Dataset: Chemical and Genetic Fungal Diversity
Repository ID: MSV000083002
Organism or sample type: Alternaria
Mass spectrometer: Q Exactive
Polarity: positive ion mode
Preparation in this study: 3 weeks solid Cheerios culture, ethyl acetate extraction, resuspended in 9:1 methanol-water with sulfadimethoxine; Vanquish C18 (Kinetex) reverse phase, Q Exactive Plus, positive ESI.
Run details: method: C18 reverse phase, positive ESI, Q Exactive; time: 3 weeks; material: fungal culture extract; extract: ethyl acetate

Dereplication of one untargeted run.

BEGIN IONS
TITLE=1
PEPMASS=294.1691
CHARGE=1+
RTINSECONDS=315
277.1426 66 C16H21O4+ (NH3 lost)
259.1322 68 C16H19O3+ (H2O + NH3 lost)
241.1216 23 C16H17O2+ (2 H2O + NH3 lost)
231.1373 72 C15H19O2+ (CH5NO2 lost)
215.1061 13 C14H15O2+ (C2H9NO2 lost)
165.0905 15 C10H13O2+ (C6H11NO2 lost)
140.0419 14
139.0386 100 C7H7O3+ (C9H17NO lost)
83.0489 37 C5H7O+
70.0650 36
END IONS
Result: The ion is C16H24NO4+.

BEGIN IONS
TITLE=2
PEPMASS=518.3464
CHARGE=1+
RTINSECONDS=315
347.2206 100 C21H31O4+ (C9H17NO2 lost)
329.2101 50 C21H29O3+ (C9H19NO3 lost)
277.1425 89 C16H21O4+
217.1216 36 C14H17O2+
189.0906 74 C12H13O2+
161.0956 37 C11H13O+
129.0907 43 C7H13O2+
111.0801 51 C7H11O+
83.0853 81 C6H11+
71.0490 82 C4H7O+
END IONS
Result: Formula only (level 4): ion C30H48NO6+; adduct uncertain.

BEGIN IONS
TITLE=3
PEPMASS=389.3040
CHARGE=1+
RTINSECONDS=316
371.2945 92 C25H39O2+ (H2O lost)
353.2824 88 C25H37O+ (2 H2O lost)
211.0594 88
135.1165 70 C10H15+
123.1164 75 C9H15+
121.1008 61 C9H13+
109.1009 83 C8H13+
107.0853 73 C8H11+
95.0852 100 C7H11+
81.0697 97 C6H9+
END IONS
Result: The ion is C25H41O3+.

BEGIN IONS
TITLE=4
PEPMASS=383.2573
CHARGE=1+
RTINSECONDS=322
383.2565 61 C25H35O3+ precursor
231.1372 33 C15H19O2+ (C10H16O lost)
157.1006 33 C12H13+
135.1165 61 C10H15+
133.1008 78 C10H13+
119.0853 32 C9H11+
107.0853 47 C8H11+
95.0853 100 C7H11+
93.0697 78 C7H9+
81.0697 41 C6H9+
END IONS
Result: Level 3: related to the [M+H-H2O]+ ion of terpestacin, CC1=CCC2(C)C(=O)C(O)=C(C(C)CO)C2CC=C(C)C(O)CCC(C)=CCC1, with -H2 (-2.0157 Da). That gives C25H35O3+. The scaffold is a hypothesis.

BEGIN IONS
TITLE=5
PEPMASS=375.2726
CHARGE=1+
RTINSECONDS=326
297.2417 61 C18H33O3+ (C2H6O3 lost)
279.2311 100 C18H31O2+ (C2H8O4 lost)
261.2206 40 C18H29O+ (C2H10O5 lost)
135.1164 23 C10H15+
123.1165 20 C9H15+
121.1010 23 C9H13+
109.1009 36 C8H13+
95.0853 52 C7H11+
81.0697 45 C6H9+
67.0542 24 C5H7+
END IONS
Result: C20H39O6+; most likely C20H38O6 as [M+H]+. No structure assigned. Class: Fatty Acyls.

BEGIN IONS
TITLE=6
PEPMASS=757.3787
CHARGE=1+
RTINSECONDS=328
757.3796 100 C41H48F3N8O3+ precursor
697.3530 3
695.3715 10 C40H47F2N7O2+•
613.3302 3
413.2111 4
381.1843 12
338.1611 4
337.1584 59
207.0984 12
177.0879 16
END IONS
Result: C41H48F3N8O3+ fits the precursor and fragments; [M+H]+ of C41H47F3N8O3. Structure not assigned.

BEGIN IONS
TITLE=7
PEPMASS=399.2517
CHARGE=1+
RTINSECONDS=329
399.2519 63 C25H35O4+ precursor
381.2409 57 C25H33O3+ (H2O lost)
335.2359 100
307.2414 54
297.2566 51
199.1112 53 C14H15O+
171.1163 50
161.1320 61 C12H17+
107.0853 53 C8H11+
95.0853 53 C7H11+
END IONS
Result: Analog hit: terpestacin | CC1=CCC2(C)C(=O)C(O)=C(C(C)CO)C2CC=C(C)C(O)CCC(C)=CCC1 | [M+H-H2O]+ | delta +13.9793 | +O -H2. That gives C25H35O4+. The formula is firmer than the structure.

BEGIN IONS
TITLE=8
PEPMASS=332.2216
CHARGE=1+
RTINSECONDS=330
332.2218 100 C20H30NO3+ precursor
290.2106 41 C18H28NO2+ (C2H2O lost)
270.2782 24
261.1843 59 C17H25O2+ (C3H5NO lost)
189.1269 26 C13H17O+ (C7H13NO2 lost)
182.0442 23
163.0723 21
161.1320 80 C12H17+ (C8H13NO3 lost)
105.0697 21 C8H9+
88.0754 37 C4H10NO+
END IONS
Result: The ion is C20H30NO3+.

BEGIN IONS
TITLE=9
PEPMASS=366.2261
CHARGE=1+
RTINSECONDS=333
349.2517 27
348.2158 100 C20H30NO4+ (H2O lost)
133.1008 15 C10H13+
121.1008 14 C9H13+
119.0852 20 C9H11+
107.0852 18 C8H11+
95.0853 20 C7H11+
93.0696 17 C7H9+
86.0598 22 C4H8NO+
81.0697 17 C6H9+
END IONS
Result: The ion is C20H32NO5+.

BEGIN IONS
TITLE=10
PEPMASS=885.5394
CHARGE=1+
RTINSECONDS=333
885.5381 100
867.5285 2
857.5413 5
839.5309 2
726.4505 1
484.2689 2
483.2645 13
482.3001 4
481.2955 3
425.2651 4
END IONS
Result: Unassigned.

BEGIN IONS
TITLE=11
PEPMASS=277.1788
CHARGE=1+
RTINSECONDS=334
277.1791 62 C17H25O3+ precursor
259.1685 44 C17H23O2+ (H2O lost)
241.1579 12 C17H21O+ (2 H2O lost)
231.1736 86 C16H23O+ (CH2O2 lost)
213.1631 23 C16H21+ (CH2O2 + H2O lost)
205.1217 18 C13H17O2+ (C4H8O lost)
187.1112 64 C13H15O+ (C4H10O2 lost)
159.1163 83 C12H15+ (C5H10O3 lost)
145.1008 100 C11H13+ (C6H12O3 lost)
105.0696 14 C8H9+ (C9H16O3 lost)
END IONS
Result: The ion is C17H25O3+.

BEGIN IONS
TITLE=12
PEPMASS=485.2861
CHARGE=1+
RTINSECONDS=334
485.2852 100 C27H42NaO6+ precursor
468.2766 1
467.2744 5 C27H40NaO5+ (H2O lost)
466.2584 2
448.2436 1
445.2938 1 C27H41O5+ (HNaO lost)
443.2769 1
425.2667 1
407.2551 1 C25H36NaO3+ (C2H6O3 lost)
221.0776 1 C10H14NaO4+
END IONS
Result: C27H42NaO6+; most likely C27H42O6 as [M+Na]+. No structure assigned. Class: Steroids and steroid derivatives.
Chance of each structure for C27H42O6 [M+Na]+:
  3-dehydroecdysone, CC(C(O)CCC(C)(C)O)C1CCC2(O)C3=CC(=O)C4CC(=O)C(O)CC4(C)C3CCC12C 0.15
  Podecdysone B, CC(C)(O)CCC(O)C(C)(O)C1CC=C2C3=C(CCC21C)C1(C)CC(O)C(O)CC1C(=O)C3 0.07
  shidasterone, CC1(C)CCC(C(C)(O)C2CCC3(O)C4=CC(=O)C5CC(O)C(O)CC5(C)C4CCC23C)O1 0.06
  not listed 0.72
